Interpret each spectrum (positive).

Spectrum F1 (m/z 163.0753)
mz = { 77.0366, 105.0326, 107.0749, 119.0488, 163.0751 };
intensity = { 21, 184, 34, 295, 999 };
annotation = ["", "C7H5O+ (C3H6O lost)", "", "C8H7O+ (C2H4O lost)", "C10H11O2+ (precursor)"]
Call: The ion is C10H11O2+. Confidence 1.00. Elutes at 5.6 min.
Structure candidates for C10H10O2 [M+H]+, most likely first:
8% Benzoylacetone, CC(=O)CC(=O)c1ccccc1
7% Spiro[bicyclo[4.2.0]octa-1,3,5-triene-7,2'-[1,3]dioxolane], c1ccc2c(c1)CC21OCCO1
4% Allyl benzoate, C=CCOC(=O)c1ccccc1
81% not listed

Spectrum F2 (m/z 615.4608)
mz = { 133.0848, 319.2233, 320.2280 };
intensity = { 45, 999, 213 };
annotation = ["", "C18H32NaO3+", ""]
Call: The ion is C36H64NaO6+. Confidence 0.96. Elutes at 6.3 min.

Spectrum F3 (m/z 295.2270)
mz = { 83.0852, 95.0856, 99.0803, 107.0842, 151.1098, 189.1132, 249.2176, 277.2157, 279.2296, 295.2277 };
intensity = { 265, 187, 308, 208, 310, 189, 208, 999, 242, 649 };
annotation = ["C6H11+", "C7H11+", "C6H11O+", "", "", "", "", "C18H29O2+ (H2O lost)", "", "C18H31O3+ (precursor)"]
Call: The ion is C18H31O3+. Confidence 1.00. Elutes at 5.2 min.

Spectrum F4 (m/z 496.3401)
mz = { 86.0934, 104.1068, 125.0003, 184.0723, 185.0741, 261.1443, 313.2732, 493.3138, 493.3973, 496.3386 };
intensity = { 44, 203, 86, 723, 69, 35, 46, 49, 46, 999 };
annotation = ["", "C5H14NO+", "C2H6O4P+", "C5H15NO4P+", "", "", "C19H37O3+", "", "", ""]
Call: lysophosphatidylcholine; LPC 16:0; C24H50NO7P; [M+H]+. Elutes at 5.7 min.

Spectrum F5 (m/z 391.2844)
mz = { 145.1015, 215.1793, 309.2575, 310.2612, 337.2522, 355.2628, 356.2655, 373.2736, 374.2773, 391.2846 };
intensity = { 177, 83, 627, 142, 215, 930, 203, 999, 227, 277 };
annotation = ["C11H13+", "C16H23+", "C23H33+ (CH6O4 lost)", "", "C24H33O+ (3 H2O lost)", "C24H35O2+ (2 H2O lost)", "", "C24H37O3+ (H2O lost)", "", "C24H39O4+ (precursor)"]
Call: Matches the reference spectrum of 12-Ketolithocholic acid. Formula C24H38O4, ion [M+H]+, structure CC(CCC(=O)O)C1CCC2C3CCC4CC(O)CCC4(C)C3CC(=O)C12C. Belongs to Lipids and lipid-like molecules / Steroids and steroid derivatives. Elutes at 4.9 min.

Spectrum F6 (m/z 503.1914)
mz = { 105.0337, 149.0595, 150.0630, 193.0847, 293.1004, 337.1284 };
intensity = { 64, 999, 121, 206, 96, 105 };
annotation = ["C7H5O+", "C9H9O2+", "", "C11H13O3+", "C15H17O6+", "C17H21O7+"]
Call: Ion C26H31O10+, likely [M+H]+ of C26H30O10; structure open. Class: Benzene and substituted derivatives. Confidence 0.99. Elutes at 5.4 min.
Structure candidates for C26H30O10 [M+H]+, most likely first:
22% O=C(CCC(=O)OCCOCCOC(=O)c1ccccc1)OCCOCCOC(=O)c1ccccc1 (in silico)
78% not listed

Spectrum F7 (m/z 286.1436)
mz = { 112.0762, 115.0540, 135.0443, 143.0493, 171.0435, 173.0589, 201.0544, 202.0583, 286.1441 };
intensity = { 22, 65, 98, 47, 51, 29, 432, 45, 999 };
annotation = ["C6H10NO+ (*C(=O)N1CCCCC1)", "C9H7+", "C8H7O2+", "C10H7O+", "C11H7O2+", "C11H9O2+ (*C=CC=Cc1ccc2c(c1)OCO2)", "C12H9O3+ (*C(=O)C=CC=Cc1ccc2c(c1)OCO2)", "", "C17H20NO3+ (precursor)"]
Call: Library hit: Piperine; C17H19NO3; [M+H]+; O=C(C=CC=Cc1ccc2c(c1)OCO2)N1CCCCC1. (Alkaloids and derivatives). Elutes at 4.8 min.

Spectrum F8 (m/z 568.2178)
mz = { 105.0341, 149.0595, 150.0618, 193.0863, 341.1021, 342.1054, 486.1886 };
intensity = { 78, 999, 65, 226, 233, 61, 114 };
annotation = ["C7H5O+", "C9H9O2+", "", "C11H13O3+", "C19H17O6+", "", "C29H28NO6+ (CH6O4 lost)"]
Call: Ion C30H34NO10+, likely [M+NH4]+ of C30H30O10; structure open. Class: Benzene and substituted derivatives. Confidence 0.97. Elutes at 5.9 min.
Structure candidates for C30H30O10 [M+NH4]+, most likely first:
15% O=C(OCCOCCOC(=O)c1ccccc1C(=O)OCCOCCOC(=O)c1ccccc1)c1ccccc1 (in silico)
6% O=C(OCCOCCOC(=O)c1ccc(C(=O)OCCOCCOC(=O)c2ccccc2)cc1)c1ccccc1 (in silico)
79% not listed

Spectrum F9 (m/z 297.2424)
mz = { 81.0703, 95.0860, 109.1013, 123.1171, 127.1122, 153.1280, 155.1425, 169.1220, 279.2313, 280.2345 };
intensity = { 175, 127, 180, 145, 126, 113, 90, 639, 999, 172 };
annotation = ["C6H9+", "C7H11+", "C8H13+", "C9H15+", "C8H15O+", "C10H17O+", "C10H19O+", "C10H17O2+", "C18H31O2+ (H2O lost)", ""]
Call: The ion is C18H33O3+. Confidence 1.00. Elutes at 6.2 min.

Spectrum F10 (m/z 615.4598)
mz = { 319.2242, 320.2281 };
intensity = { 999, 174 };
annotation = ["C18H32NaO3+", ""]
Call: The ion is C36H64NaO6+. Class: Fatty Acyls. Confidence 0.96. Elutes at 6.3 min.

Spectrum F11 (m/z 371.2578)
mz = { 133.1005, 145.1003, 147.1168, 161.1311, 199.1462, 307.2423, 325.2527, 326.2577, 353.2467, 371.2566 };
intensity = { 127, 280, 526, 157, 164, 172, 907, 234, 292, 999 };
annotation = ["C10H13+", "C11H13+", "C11H15+", "", "", "C23H31+ (CH2O2 + H2O lost)", "C23H33O+ (CH2O2 lost)", "", "C24H33O2+ (H2O lost)", "C24H35O3+ (precursor)"]
Call: The ion is C24H35O3+. Class: Steroids and steroid derivatives. Confidence 1.00. Elutes at 5.0 min.

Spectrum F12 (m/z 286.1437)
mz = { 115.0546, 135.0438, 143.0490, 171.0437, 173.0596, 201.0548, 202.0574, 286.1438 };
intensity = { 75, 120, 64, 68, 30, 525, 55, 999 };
annotation = ["C9H7+", "C8H7O2+", "C10H7O+", "C11H7O2+", "C11H9O2+ (*C=CC=Cc1ccc2c(c1)OCO2)", "C12H9O3+ (*C(=O)C=CC=Cc1ccc2c(c1)OCO2)", "", "C17H20NO3+ (precursor)"]
Call: Piperine, C17H19NO3, [M+H]+, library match (level 2). SMILES C(C=CC(=O)N1CCCCC1)=Cc1ccc2c(c1)OCO2. Belongs to Alkaloids and derivatives. Elutes at 4.8 min.

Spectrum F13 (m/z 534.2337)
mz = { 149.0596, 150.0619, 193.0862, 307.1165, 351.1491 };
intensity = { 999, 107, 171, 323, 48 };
annotation = ["C9H9O2+", "", "C11H13O3+", "C16H19O6+", ""]
Call: Ion C27H36NO10+, likely [M+NH4]+ of C27H32O10; structure open. Class: Benzene and substituted derivatives. Confidence 0.98. Elutes at 5.7 min.
Structure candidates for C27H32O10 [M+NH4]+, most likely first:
20% O=C(CCCC(=O)OCCOCCOC(=O)c1ccccc1)OCCOCCOC(=O)c1ccccc1 (in silico)
80% not listed

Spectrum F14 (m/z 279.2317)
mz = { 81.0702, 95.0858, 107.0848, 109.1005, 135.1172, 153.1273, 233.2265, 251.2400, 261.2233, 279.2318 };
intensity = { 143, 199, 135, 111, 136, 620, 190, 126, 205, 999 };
annotation = ["C6H9+", "C7H11+", "C8H11+", "C8H13+", "C10H15+", "C10H17O+", "C17H29+ (CH2O2 lost)", "", "", "C18H31O2+ (precursor)"]
Call: The ion is C18H31O2+. Confidence 1.00. Elutes at 6.3 min.

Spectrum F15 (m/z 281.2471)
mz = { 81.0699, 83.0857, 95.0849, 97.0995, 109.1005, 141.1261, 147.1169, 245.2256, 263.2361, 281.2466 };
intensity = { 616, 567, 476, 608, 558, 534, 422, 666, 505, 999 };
annotation = ["C6H9+", "C6H11+", "C7H11+", "", "C8H13+", "", "C11H15+", "C18H29+ (2 H2O lost)", "C18H31O+ (H2O lost)", "C18H33O2+ (precursor)"]
Call: The ion is C18H33O2+. Class: Fatty Acyls. Confidence 1.00. Elutes at 5.5 min.

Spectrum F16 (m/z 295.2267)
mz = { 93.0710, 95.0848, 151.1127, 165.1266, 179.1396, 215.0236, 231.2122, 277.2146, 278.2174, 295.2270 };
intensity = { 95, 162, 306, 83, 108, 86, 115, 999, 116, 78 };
annotation = ["", "C7H11+", "", "C11H17O+", "", "", "", "C18H29O2+ (H2O lost)", "", "C18H31O3+ (precursor)"]
Call: The ion is C18H31O3+. Confidence 1.00. Elutes at 6.0 min.

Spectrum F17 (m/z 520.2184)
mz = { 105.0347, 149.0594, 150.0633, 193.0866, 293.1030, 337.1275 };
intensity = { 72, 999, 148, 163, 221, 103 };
annotation = ["", "C9H9O2+", "", "", "C18H15NO3+•", "C17H21O7+"]
Call: The ion is C26H34NO10+. Class: Benzene and substituted derivatives. Confidence 0.99. Elutes at 5.4 min.

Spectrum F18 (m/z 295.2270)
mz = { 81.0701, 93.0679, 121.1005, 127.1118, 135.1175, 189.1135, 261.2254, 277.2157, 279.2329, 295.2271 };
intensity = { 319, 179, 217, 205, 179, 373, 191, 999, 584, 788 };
annotation = ["C6H9+", "", "C9H13+", "C8H15O+", "C10H15+", "", "", "C18H29O2+ (H2O lost)", "", "C18H31O3+ (precursor)"]
Call: The ion is C18H31O3+. Confidence 1.00. Elutes at 5.1 min.

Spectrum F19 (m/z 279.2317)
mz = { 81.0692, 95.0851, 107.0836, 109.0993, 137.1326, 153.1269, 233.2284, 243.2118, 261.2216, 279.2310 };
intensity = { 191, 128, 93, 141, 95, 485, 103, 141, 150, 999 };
annotation = ["C6H9+", "C7H11+", "", "", "C10H17+", "C10H17O+", "", "", "C18H29O+ (H2O lost)", "C18H31O2+ (precursor)"]
Call: The ion is C18H31O2+. Confidence 1.00. Elutes at 6.3 min.

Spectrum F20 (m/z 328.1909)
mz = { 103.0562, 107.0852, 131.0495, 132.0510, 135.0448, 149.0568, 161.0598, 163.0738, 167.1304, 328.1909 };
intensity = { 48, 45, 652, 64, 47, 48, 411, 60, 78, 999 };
annotation = ["", "C8H11+", "C9H7O+", "", "C8H7O2+", "", "C10H9O2+", "", "", "C20H26NO3+ (precursor)"]
Call: The ion is C20H26NO3+. Class: Benzodioxoles. Confidence 1.00. Elutes at 5.5 min.

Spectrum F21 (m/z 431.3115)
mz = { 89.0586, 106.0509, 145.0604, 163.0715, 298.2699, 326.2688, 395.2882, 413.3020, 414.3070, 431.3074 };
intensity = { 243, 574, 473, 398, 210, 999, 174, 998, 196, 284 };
annotation = ["", "", "C5H9N2O3+", "C5H11N2O4+", "", "C19H36NO3+", "C22H39N2O4+ (2 H2O lost)", "C22H41N2O5+ (H2O lost)", "", "C22H43N2O6+ (precursor)"]
Call: Ion C22H43N2O6+, likely [M+H]+ of C22H42N2O6; structure open. Class: Carboxylic acids and derivatives. Confidence 0.95. Elutes at 5.8 min.
Structure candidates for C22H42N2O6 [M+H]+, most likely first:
46% N-3-hydroxy-13-methyl-hexadecanoyl glycyl-serine, CC(C)CCCCCCCCCCCC(O)CC(=O)NCC(=O)NC(CO)C(=O)O
4% CCCCCCCCCCCCCCC(O)CC(=O)NCC(=O)NC(CO)C(=O)O (in silico)
50% not listed

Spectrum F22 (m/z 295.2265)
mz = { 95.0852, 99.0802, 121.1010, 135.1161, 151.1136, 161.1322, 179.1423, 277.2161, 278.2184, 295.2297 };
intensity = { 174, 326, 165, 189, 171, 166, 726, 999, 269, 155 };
annotation = ["C7H11+", "C6H11O+", "C9H13+", "C10H15+", "", "C12H17+", "C12H19O+", "C18H29O2+ (H2O lost)", "", "C18H31O3+ (precursor)"]
Call: [M+H]+ of C18H30O3. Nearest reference: FA 18:3;O; the fit is partial. Compound class: fatty acid. Elutes at 5.9 min.

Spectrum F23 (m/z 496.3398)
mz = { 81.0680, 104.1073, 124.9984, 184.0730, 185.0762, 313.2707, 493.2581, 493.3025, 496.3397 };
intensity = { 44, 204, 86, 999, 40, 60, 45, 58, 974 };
annotation = ["", "C5H14NO+", "", "C5H15NO4P+", "", "", "", "", "C24H51NO7P+ (precursor)"]
Call: Fragments are those of a lysophosphatidylcholine. Mass fits LPC 16:0, C24H50NO7P, as [M+H]+. Elutes at 5.7 min.

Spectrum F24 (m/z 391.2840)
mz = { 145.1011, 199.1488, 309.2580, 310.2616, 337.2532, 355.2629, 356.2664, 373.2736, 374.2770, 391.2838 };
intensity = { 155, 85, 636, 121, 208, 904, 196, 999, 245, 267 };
annotation = ["C11H13+", "", "C23H33+ (CH6O4 lost)", "", "C24H33O+ (3 H2O lost)", "C24H35O2+ (2 H2O lost)", "", "C24H37O3+ (H2O lost)", "", "C24H39O4+ (precursor)"]
Call: Putatively 12-Ketolithocholic acid (C24H38O4, [M+H]+): CC12C(=O)CC3C(CCC4CC(O)CCC43C)C1CCC2C(C)CCC(=O)O No standard was run, so an isomer is possible. Class: Steroids and steroid derivatives. Elutes at 5.0 min.

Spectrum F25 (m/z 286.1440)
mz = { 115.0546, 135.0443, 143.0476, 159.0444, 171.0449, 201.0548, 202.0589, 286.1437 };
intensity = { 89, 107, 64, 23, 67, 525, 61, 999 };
annotation = ["C9H7+", "C8H7O2+", "", "C10H7O2+", "", "C12H9O3+ (*C(=O)C=CC=Cc1ccc2c(c1)OCO2)", "", "C17H20NO3+ (precursor)"]
Call: C17H19NO3, seen as [M+H]+. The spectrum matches Piperine, O=C(C=CC=Cc1ccc2c(c1)OCO2)N1CCCCC1 (MSI level 2). Belongs to Alkaloids and derivatives. Elutes at 4.8 min.

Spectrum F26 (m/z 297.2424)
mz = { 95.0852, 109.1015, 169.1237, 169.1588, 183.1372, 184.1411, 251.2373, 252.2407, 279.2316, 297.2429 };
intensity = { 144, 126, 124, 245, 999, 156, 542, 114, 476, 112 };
annotation = ["C7H11+", "C8H13+", "", "C11H21O+", "C11H19O2+", "", "C17H31O+ (CH2O2 lost)", "", "C18H31O2+ (H2O lost)", "C18H33O3+ (precursor)"]
Call: The ion is C18H33O3+. Confidence 0.99. Elutes at 6.3 min.

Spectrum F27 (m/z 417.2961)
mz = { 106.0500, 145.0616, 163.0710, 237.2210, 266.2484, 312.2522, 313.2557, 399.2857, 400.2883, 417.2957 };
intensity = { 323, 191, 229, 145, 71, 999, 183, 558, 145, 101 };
annotation = ["C3H8NO3+", "", "C5H11N2O4+", "C16H29O+", "C17H32NO+", "C18H34NO3+", "", "C21H39N2O5+ (H2O lost)", "", "C21H41N2O6+ (precursor)"]
Call: Ion C21H41N2O6+, likely [M+H]+ of C21H40N2O6; structure open. Class: Carboxylic acids and derivatives. Confidence 0.98. Elutes at 5.5 min.
Structure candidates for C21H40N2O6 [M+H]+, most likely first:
20% CCCCCCCCCCCCCC(O)CC(=O)NCC(=O)NC(CO)C(=O)O (in silico)
4% CC(C)CCCCCCCCCCC(O)CC(=O)NCC(=O)NC(CO)C(=O)O (in silico)
76% not listed

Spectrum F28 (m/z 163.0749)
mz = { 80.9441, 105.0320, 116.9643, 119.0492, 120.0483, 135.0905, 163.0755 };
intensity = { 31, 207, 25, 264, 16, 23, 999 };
annotation = ["", "", "", "C8H7O+ (C2H4O lost)", "", "", "C10H11O2+ (precursor)"]
Call: Ion C10H11O2+, likely [M+H]+ of C10H10O2; structure open. Confidence 0.97. Elutes at 5.6 min.
Structure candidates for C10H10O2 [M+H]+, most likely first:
11% Allyl benzoate, C=CCOC(=O)c1ccccc1
5% Spiro[bicyclo[4.2.0]octa-1,3,5-triene-7,2'-[1,3]dioxolane], c1ccc2c(c1)CC21OCCO1
84% not listed

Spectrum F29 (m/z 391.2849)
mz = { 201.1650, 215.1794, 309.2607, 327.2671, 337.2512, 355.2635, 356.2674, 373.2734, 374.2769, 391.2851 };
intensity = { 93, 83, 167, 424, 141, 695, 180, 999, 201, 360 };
annotation = ["", "C16H23+", "", "C23H35O+ (CH2O2 + H2O lost)", "C24H33O+ (3 H2O lost)", "C24H35O2+ (2 H2O lost)", "", "C24H37O3+ (H2O lost)", "", "C24H39O4+ (precursor)"]
Call: Formula C24H38O4, ion [M+H]+. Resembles 12-Ketolithocholic acid (C1CC2(C)C(CCC3C2CC(=O)C2(C)C(C(C)CCC(=O)O)CCC32)CC1O) but not peak for peak; possibly an isomer. (Steroids and steroid derivatives). Elutes at 4.7 min.

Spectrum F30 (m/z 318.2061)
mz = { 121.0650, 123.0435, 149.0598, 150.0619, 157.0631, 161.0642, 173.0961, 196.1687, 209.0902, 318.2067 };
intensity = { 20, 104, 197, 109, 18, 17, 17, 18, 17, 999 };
annotation = ["C8H9O+", "C7H7O2+", "C9H9O2+", "", "", "", "C12H13O+", "C12H22NO+", "", "C19H28NO3+ (precursor)"]
Call: The ion is C19H28NO3+. Confidence 0.97. Elutes at 4.6 min.

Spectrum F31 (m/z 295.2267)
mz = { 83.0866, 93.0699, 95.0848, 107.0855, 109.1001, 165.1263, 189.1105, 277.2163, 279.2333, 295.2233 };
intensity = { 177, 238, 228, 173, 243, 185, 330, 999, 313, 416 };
annotation = ["", "C7H9+", "C7H11+", "C8H11+", "C8H13+", "C11H17O+", "", "C18H29O2+ (H2O lost)", "", "C18H31O3+ (precursor)"]
Call: The ion is C18H31O3+. Confidence 1.00. Elutes at 5.1 min.

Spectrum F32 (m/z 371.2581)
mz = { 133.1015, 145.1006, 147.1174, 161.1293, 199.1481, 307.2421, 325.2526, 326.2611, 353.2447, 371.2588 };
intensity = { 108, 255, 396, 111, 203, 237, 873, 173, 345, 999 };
annotation = ["C10H13+", "C11H13+", "C11H15+", "", "C15H19+", "C23H31+ (CH2O2 + H2O lost)", "C23H33O+ (CH2O2 lost)", "C23H34O+•", "", "C24H35O3+ (precursor)"]
Call: The ion is C24H35O3+. Class: Steroids and steroid derivatives. Confidence 1.00. Elutes at 5.0 min.
Structure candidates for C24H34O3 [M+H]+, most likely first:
10% CC(CCC(=O)O)C1CCC2C3C=CC4C=CCCC4(C)C3CC(=O)C12C (in silico)
4% 3-Oxo-5beta-chola-8(14),11-dien-24-oic Acid, CC(CCC(=O)O)C1CCC2=C3CCC4CC(=O)CCC4(C)C3C=CC21C
86% not listed

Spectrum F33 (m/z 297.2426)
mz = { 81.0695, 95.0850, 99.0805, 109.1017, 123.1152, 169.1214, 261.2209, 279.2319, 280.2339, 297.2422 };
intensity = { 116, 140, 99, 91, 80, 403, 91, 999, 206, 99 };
annotation = ["C6H9+", "C7H11+", "C6H11O+", "C8H13+", "", "C10H17O2+", "C18H29O+ (2 H2O lost)", "C18H31O2+ (H2O lost)", "", "C18H33O3+ (precursor)"]
Call: The ion is C18H33O3+. Confidence 1.00. Elutes at 6.2 min.

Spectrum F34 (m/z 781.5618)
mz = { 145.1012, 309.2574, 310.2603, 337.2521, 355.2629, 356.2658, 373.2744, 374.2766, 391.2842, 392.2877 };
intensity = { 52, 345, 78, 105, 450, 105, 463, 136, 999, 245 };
annotation = ["C11H13+", "C23H33+", "", "C24H33O+", "C24H35O2+", "", "C24H37O3+", "", "C24H39O4+", ""]
Call: The ion is C48H77O8+. Class: Steroids and steroid derivatives. Confidence 1.00. Elutes at 4.9 min.

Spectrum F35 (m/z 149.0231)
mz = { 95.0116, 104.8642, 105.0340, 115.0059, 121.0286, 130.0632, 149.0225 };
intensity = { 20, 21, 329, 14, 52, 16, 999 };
annotation = ["C5H3O2+ (C3H2O lost)", "", "C7H5O+ (CO2 lost)", "", "C7H5O2+ (CO lost)", "", "C8H5O3+ (precursor)"]
Call: The ion is C8H5O3+. Confidence 0.98. Elutes at 4.5 min.

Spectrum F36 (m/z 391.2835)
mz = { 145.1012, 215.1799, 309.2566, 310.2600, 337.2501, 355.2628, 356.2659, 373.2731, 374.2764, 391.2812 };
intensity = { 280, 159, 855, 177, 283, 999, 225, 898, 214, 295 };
annotation = ["C11H13+", "C16H23+", "C23H33+ (CH6O4 lost)", "", "", "C24H35O2+ (2 H2O lost)", "", "C24H37O3+ (H2O lost)", "", "C24H39O4+ (precursor)"]
Call: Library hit: 12-Ketolithocholic acid; C24H38O4; [M+H]+; CC(CCC(=O)O)C1CCC2C3CCC4CC(O)CCC4(C)C3CC(=O)C12C. Belongs to Lipids and lipid-like molecules / Steroids and steroid derivatives. Elutes at 4.9 min.

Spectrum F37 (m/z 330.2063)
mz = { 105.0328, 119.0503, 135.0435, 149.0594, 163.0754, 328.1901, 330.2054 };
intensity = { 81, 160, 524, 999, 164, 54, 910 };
annotation = ["C7H5O+", "", "C8H7O2+", "C9H9O2+", "C10H11O2+", "", "C20H28NO3+ (precursor)"]
Call: The ion is C20H28NO3+. Confidence 0.97. Elutes at 5.7 min.

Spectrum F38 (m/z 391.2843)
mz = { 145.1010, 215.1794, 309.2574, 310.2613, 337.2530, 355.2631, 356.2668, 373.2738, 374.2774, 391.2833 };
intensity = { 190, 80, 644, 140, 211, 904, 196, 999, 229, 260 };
annotation = ["C11H13+", "C16H23+", "C23H33+ (CH6O4 lost)", "", "C24H33O+ (3 H2O lost)", "C24H35O2+ (2 H2O lost)", "", "C24H37O3+ (H2O lost)", "", "C24H39O4+ (precursor)"]
Call: Neutral formula C24H38O4 ([M+H]+); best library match 12-Ketolithocholic acid, SMILES C12(C)C(=O)CC3C(CCC4CC(O)CCC43C)C1CCC2C(C)CCC(=O)O. (Lipids and lipid-like molecules > Steroids and steroid derivatives). Elutes at 4.9 min.

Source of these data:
Organism or sample type: Homo sapiens
Acquired on: maXis
Material: feces
Study: Danone fermentation study
Tags: fecal, fermentation, fermented foods
